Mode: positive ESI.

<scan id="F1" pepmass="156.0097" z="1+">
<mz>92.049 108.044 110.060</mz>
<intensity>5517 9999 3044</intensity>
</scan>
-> [M+H-H2O]+ of C6H7NO3S: Sulfanilic acid, Nc1ccc(S(=O)(=O)O)cc1, or an isomer much like it. Likely class: Benzene and substituted derivatives. Confidence 0.90. RT 3.7 min.
Fragment ions: 108.044 = C6H6NO+ loss of OS | 92.049 = C6H6N+ loss of O2S
Chance of each structure for C6H7NO3S [M+H-H2O]+: Sulfanilic acid, Nc1ccc(S(=O)(=O)O)cc1, p=0.48 | not listed, p=0.52

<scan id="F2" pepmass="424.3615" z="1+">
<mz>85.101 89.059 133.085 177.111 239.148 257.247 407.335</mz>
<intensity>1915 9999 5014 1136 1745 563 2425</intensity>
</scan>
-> [M+NH4]+ of C22H46O6: Laureth-5, CCCCCCCCCCCCOCCOCCOCCOCCOCCO, or an isomer much like it. Likely class: Organooxygen compounds. Confidence 0.95. RT 6.3 min.
Fragment ions: 407.335 = C22H47O6+ loss of NH3 | 239.148 = C10H23O6+ | 85.101 = C6H13+
Chance of each structure for C22H46O6 [M+NH4]+: Laureth-5, CCCCCCCCCCCCOCCOCCOCCOCCOCCO, p=0.41 | not listed, p=0.59

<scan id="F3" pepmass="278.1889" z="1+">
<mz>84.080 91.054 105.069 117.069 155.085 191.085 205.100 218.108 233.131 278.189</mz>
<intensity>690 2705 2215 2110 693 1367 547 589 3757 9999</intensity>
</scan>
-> Putatively Amitriptyline (C20H23N, [M+H]+): CN(C)CCC=C1c2ccccc2CCc2ccccc21. Class: Benzenoids > Dibenzocycloheptenes. RT 4.9 min.
Fragment ions: 278.189 = C20H24N+ (precursor) | 233.131 = C18H17+ loss of C2H7N | 218.108 = C17H14+• | 205.100 = C16H13+ loss of C4H11N | 191.085 = C15H11+ loss of C5H13N | 155.085 = C12H11+ | 117.069 = C9H9+ | 105.069 = C8H9+ | 91.054 = C7H7+ benzyl/tropylium | 84.080 = C5H10N+

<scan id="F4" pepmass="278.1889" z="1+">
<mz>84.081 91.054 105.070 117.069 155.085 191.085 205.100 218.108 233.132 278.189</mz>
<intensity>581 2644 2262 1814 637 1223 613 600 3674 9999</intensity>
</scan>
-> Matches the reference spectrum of Amitriptyline. Formula C20H23N, ion [M+H]+, structure CN(C)CCC=C1c2ccccc2CCc2ccccc21. Belongs to Dibenzocycloheptenes. RT 5.7 min.
Fragment ions: 278.189 = C20H24N+ (precursor) | 233.132 = C18H17+ loss of C2H7N | 218.108 = C17H14+• | 205.100 = C16H13+ loss of C4H11N | 191.085 = C15H11+ loss of C5H13N | 155.085 = C12H11+ | 117.069 = C9H9+ | 105.070 = C8H9+ | 91.054 = C7H7+ benzyl/tropylium | 84.081 = C5H10N+

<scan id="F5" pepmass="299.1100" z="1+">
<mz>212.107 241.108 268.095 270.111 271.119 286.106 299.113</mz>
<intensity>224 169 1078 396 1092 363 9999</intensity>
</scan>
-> Unknown. RT 5.4 min.

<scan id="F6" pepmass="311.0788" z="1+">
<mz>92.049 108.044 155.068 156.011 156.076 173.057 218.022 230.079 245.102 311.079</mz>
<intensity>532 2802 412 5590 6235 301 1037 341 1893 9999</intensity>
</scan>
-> Level 2: Sulfadimethoxine | C12H14N4O4S | [M+H]+ | COc1cc(NS(=O)(=O)c2ccc(N)cc2)nc(OC)n1. Compound class: Benzenoids / Benzene and substituted derivatives. RT 4.3 min.
Fragment ions: 311.079 = C12H15N4O4S+ (precursor) | 245.102 = C12H13N4O2+ loss of H2O2S | 218.022 = C6H8N3O4S+ loss of C6H7N | 156.076 = C6H10N3O2+ | 156.011 = C6H6NO2S+ | 108.044 = C6H6NO+ | 92.049 = C6H6N+

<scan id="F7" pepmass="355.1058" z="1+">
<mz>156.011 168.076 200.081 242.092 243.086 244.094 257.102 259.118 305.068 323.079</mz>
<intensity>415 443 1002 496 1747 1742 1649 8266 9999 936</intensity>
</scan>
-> C14H19N4O5S+; most likely C14H18N4O5S as [M+H]+. No structure assigned. Confidence 0.96. RT 4.7 min.
Fragment ions: 323.079 = C13H15N4O4S+ loss of CH4O | 305.068 = C13H13N4O3S+ loss of CH6O2 | 259.118 = C13H15N4O2+ loss of CH4O3S | 257.102 = C13H13N4O2+ loss of CH6O3S | 244.094 = C12H12N4O2+• | 243.086 = C12H11N4O2+ | 242.092 = C13H12N3O2+ | 200.081 = C11H10N3O+ | 168.076 = C7H10N3O2+ | 156.011 = C6H6NO2S+

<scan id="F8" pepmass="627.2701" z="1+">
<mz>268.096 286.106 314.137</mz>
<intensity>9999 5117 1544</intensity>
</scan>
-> The ion is C36H39N2O8+. Likely class: Coumarins and derivatives. Confidence 0.99. RT 5.6 min.
Fragment ions: 314.137 = C18H20NO4+ | 286.106 = C16H16NO4+ | 268.096 = C16H14NO3+
Chance of each structure for C18H19NO4 [2M+H]+: Coumarin 314, CCOC(=O)c1cc2cc3c4c(c2oc1=O)CCCN4CCC3, p=0.30 | not listed, p=0.70

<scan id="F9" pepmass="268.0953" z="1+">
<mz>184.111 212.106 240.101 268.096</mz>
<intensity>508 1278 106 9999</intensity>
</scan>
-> The ion is C16H14NO3+. Likely class: Coumarins and derivatives. Confidence 1.00. RT 5.6 min.
Fragment ions: 268.096 = C16H14NO3+ (precursor) | 240.101 = C15H14NO2+ loss of CO | 212.106 = C14H14NO+ loss of C2O2 | 184.111 = C13H14N+ loss of C3O3
Chance of each structure: Coumarin 343, O=C(O)c1cc2cc3c4c(c2oc1=O)CCCN4CCC3 as [M+H-H2O]+, p=0.30 | Cc1cc(=O)oc2c1c(=O)n1c3c(cccc23)CCC1 as [M+H]+, p=0.04 | not listed, p=0.66

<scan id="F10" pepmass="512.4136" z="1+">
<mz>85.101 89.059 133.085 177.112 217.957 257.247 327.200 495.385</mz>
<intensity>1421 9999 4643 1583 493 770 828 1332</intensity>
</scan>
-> Level 3: related to the [M+NH4]+ ion of Polidocanol, CCCCCCCCCCCCOCCOCCOCCOCCOCCOCCOCCOCCOCCO, with -C4H8O2 (-88.0524 Da). Ion C26H58NO8+, neutral C26H54O8. The scaffold is a hypothesis. RT 6.2 min.
Fragment ions: 495.385 = C26H55O8+ loss of NH3 | 327.200 = C14H31O8+ | 257.247 = C16H33O2+ | 177.112 = C8H17O4+ | 133.085 = C6H13O3+ | 89.059 = C4H9O2+ | 85.101 = C6H13+

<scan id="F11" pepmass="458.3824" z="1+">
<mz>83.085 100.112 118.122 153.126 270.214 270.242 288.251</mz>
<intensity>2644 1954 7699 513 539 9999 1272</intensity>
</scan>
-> C26H52NO5+; most likely C26H51NO5 as [M+H]+. No structure assigned. Likely class: Fatty Acyls. Confidence 0.99. RT 6.2 min.
Fragment ions: 288.251 = C16H34NO3+ | 270.242 = C16H32NO2+ | 153.126 = C10H17O+ | 118.122 = C6H16NO+ | 100.112 = C6H14N+ | 83.085 = C6H11+

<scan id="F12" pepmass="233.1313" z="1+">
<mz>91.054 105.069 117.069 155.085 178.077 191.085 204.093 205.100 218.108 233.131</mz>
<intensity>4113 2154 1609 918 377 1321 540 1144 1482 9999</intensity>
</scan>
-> The ion is C18H17+. Confidence 1.00. RT 4.8 min.
Fragment ions: 233.131 = C18H17+ (precursor) | 218.108 = C17H14+• | 205.100 = C16H13+ loss of C2H4 | 204.093 = C16H12+• | 191.085 = C15H11+ loss of C3H6 | 155.085 = C12H11+ loss of C6H6 | 117.069 = C9H9+ | 105.069 = C8H9+ | 91.054 = C7H7+

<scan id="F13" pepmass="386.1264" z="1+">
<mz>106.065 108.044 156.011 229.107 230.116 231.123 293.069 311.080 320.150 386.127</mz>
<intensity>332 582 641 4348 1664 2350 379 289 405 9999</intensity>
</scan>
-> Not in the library, but it fragments like Sulfapyrazole (Cc1cc(NS(=O)(=O)c2ccc(N)cc2)n(-c2ccccc2)n1) offset by +57.0215 = +C2H3NO. Likely C18H19N5O3S, observed as [M+H]+. The scaffold is a hypothesis. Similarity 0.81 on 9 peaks. RT 5.5 min.
Fragment ions: 386.127 = C18H20N5O3S+ (precursor) | 293.069 = C12H13N4O3S+ loss of C6H7N | 231.123 = C12H15N4O+ | 230.116 = C14H16NO2+ | 229.107 = C12H13N4O+ | 156.011 = C6H6NO2S+ | 108.044 = C6H6NO+ | 106.065 = C7H8N+

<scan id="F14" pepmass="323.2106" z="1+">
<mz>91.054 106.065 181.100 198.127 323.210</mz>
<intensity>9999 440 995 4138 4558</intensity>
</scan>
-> C21H27N2O+; most likely C21H26N2O as [M+H]+. No structure assigned. Likely class: Benzene and substituted derivatives. Confidence 0.99. RT 5.9 min.
Fragment ions: 323.210 = C21H27N2O+ (precursor) | 198.127 = C14H16N+ | 181.100 = C14H13+ | 106.065 = C7H8N+ | 91.054 = C7H7+
Chance of each structure for C21H26N2O [M+H]+: 3-Cyclohexyl-1,1-dibenzylurea, O=C(NC1CCCCC1)N(Cc1ccccc1)Cc1ccccc1, p=0.35 | not listed, p=0.65

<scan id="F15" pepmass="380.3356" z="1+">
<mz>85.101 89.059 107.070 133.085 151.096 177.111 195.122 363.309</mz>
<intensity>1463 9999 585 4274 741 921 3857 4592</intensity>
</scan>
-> [M+NH4]+ of C20H42O5: 3,6,9,12-Tetraoxatetracosan-1-ol, CCCCCCCCCCCCOCCOCCOCCOCCO, or an isomer much like it. Likely class: Organooxygen compounds. Confidence 0.90. RT 6.3 min.
Fragment ions: 363.309 = C20H43O5+ loss of NH3 | 195.122 = C8H19O5+ | 151.096 = C6H15O4+ | 107.070 = C4H11O3+ | 85.101 = C6H13+
Chance of each structure for C20H42O5 [M+NH4]+: 3,6,9,12-Tetraoxatetracosan-1-ol, CCCCCCCCCCCCOCCOCCOCCOCCO, p=0.41 | 2-[2-[2-[2-(3-methylundecoxy)ethoxy]ethoxy]ethoxy]ethanol, CCCCCCCCC(C)CCOCCOCCOCCOCCO, p=0.06 | not listed, p=0.53

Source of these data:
Acquired on: Q Exactive
Study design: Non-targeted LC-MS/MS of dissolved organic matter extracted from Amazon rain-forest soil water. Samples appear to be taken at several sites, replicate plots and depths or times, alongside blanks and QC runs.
Run type: pooled QC
Method: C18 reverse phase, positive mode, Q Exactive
Dataset: Soil DOM
Repository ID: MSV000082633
